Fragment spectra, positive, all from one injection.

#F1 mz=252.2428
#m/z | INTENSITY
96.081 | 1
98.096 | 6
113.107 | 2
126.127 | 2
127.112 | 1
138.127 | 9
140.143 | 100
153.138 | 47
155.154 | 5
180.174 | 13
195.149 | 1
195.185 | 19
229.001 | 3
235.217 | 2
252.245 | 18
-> C15H30N3+; most likely C15H29N3 as [M+H]+. No structure assigned. Elutes at 17.0 min.
Peaks: 252.245 = precursor; 195.185 = C12H23N2+ loss of C3H7N; 180.174 = C12H22N+ loss of C3H8N2; 155.154 = C9H19N2+ loss of C6H11N; 153.138 = C9H17N2+ loss of C6H13N; 140.143 = C9H18N+ loss of C6H12N2; 138.127 = C9H16N+ loss of C6H14N2; 98.096 = C6H12N+ loss of C9H18N2

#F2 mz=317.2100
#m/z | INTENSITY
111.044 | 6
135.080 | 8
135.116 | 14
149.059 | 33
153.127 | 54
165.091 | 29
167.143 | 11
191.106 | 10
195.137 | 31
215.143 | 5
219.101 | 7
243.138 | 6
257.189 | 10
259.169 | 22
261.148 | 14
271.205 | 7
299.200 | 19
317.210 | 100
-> The ion is C20H29O3+. Elutes at 17.0 min.
Peaks: 317.210 = precursor; 299.200 = C20H27O2+ loss of H2O; 271.205 = C19H27O+ loss of CH2O2; 261.148 = C16H21O3+ loss of C4H8; 259.169 = C17H23O2+ loss of C3H6O; 257.189 = C18H25O+ loss of C2H4O2; 243.138 = C16H19O2+ loss of C4H10O; 219.101 = C13H15O3+ loss of C7H14; 215.143 = C15H19O+ loss of C5H10O2; 195.137 = C12H19O2+ loss of C8H10O; 191.106 = C12H15O2+ loss of C8H14O; 167.143 = C11H19O+ loss of C9H10O2; 165.091 = C10H13O2+ loss of C10H16O; 153.127 = C10H17O+ loss of C10H12O2; 149.059 = C9H9O2+ loss of C11H20O; 135.116 = C10H15+ loss of C10H14O3; 135.080 = C9H11O+ loss of C11H18O2; 111.044 = C6H7O2+

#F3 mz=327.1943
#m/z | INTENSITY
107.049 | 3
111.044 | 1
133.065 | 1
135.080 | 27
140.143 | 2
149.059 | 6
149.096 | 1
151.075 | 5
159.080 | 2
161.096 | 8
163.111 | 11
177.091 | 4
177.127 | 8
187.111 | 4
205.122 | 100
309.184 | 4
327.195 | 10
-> The ion is C21H27O3+. Elutes at 17.1 min.
Peaks: 327.195 = precursor; 205.122 = C13H17O2+ loss of C8H10O; 187.111 = C13H15O+ loss of C8H12O2; 177.127 = C12H17O+ loss of C9H10O2; 163.111 = C11H15O+ loss of C10H12O2; 161.096 = C11H13O+ loss of C10H14O2; 151.075 = C9H11O2+ loss of C12H16O; 149.059 = C9H9O2+ loss of C12H18O; 135.080 = C9H11O+ loss of C12H16O2

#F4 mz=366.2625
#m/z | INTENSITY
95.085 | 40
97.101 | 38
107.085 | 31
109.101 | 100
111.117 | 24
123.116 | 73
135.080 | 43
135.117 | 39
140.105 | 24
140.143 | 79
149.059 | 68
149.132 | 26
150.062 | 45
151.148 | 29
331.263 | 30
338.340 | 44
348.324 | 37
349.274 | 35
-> The ion is C21H36NO4+. Elutes at 17.1 min.
Peaks: 151.148 = C11H19+; 149.132 = C11H17+; 149.059 = C9H9O2+; 135.117 = C10H15+; 135.080 = C9H11O+; 123.116 = C9H15+; 111.117 = C8H15+; 109.101 = C8H13+; 107.085 = C8H11+; 97.101 = C7H13+; 95.085 = C7H11+

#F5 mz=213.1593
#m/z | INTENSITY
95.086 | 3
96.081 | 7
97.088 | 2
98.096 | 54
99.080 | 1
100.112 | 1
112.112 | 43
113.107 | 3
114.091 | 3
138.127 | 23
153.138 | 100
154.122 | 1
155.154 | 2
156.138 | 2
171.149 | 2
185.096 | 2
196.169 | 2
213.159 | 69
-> C11H21N2O2+; most likely C11H20N2O2 as [M+H]+. No structure assigned. Elutes at 17.6 min.
Peaks: 213.159 = precursor; 153.138 = C9H17N2+ loss of C2H4O2; 138.127 = C9H16N+ loss of C2H5NO2; 112.112 = C7H14N+ loss of C4H7NO2; 98.096 = C6H12N+ loss of C5H9NO2; 96.081 = C6H10N+ loss of C5H11NO2

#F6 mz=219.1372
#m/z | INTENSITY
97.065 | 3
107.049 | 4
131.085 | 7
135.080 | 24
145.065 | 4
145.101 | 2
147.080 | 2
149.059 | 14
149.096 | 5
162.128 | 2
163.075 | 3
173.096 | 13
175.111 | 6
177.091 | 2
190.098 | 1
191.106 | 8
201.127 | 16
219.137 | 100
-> The ion is C14H19O2+. Elutes at 17.7 min.
Peaks: 219.137 = precursor; 201.127 = C14H17O+ loss of H2O; 191.106 = C12H15O2+ loss of C2H4; 177.091 = C11H13O2+ loss of C3H6; 175.111 = C12H15O+ loss of C2H4O; 173.096 = C12H13O+ loss of C2H6O; 163.075 = C10H11O2+ loss of C4H8; 149.096 = C10H13O+ loss of C4H6O; 149.059 = C9H9O2+ loss of C5H10; 147.080 = C10H11O+ loss of C4H8O; 145.101 = C11H13+ loss of C3H6O2; 145.065 = C10H9O+ loss of C4H10O; 135.080 = C9H11O+ loss of C5H8O; 131.085 = C10H11+ loss of C4H8O2; 107.049 = C7H7O+ loss of C7H12O; 97.065 = C6H9O+ loss of C8H10O

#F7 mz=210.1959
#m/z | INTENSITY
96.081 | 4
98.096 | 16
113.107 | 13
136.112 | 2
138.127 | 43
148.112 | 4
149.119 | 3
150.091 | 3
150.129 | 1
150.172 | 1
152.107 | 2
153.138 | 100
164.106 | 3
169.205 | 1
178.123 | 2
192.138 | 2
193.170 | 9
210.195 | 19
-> C12H24N3+; most likely C12H23N3 as [M+H]+. No structure assigned. Elutes at 17.8 min.
Peaks: 210.195 = precursor; 193.170 = C12H21N2+ loss of NH3; 153.138 = C9H17N2+ loss of C3H7N; 138.127 = C9H16N+ loss of C3H8N2; 113.107 = C6H13N2+ loss of C6H11N; 98.096 = C6H12N+ loss of C6H12N2

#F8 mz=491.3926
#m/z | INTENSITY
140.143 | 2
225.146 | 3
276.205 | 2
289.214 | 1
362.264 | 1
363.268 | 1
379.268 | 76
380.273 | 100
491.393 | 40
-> Unknown. Elutes at 17.8 min.

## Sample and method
Organism: Homo sapiens
Instrument: LTQ Orbitrap Velos
Study design: Lipidomics of primary human airway epithelial cells infected with icMERS-CoV or mock-infected, sampled over a 0-48 h time course. The study asks how the host lipid profile changes during coronavirus infection.
Method: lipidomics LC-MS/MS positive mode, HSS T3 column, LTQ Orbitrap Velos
Treatment: icMERS-CoV infection
Time: 12 h
Material: primary human airway epithelial cells
Data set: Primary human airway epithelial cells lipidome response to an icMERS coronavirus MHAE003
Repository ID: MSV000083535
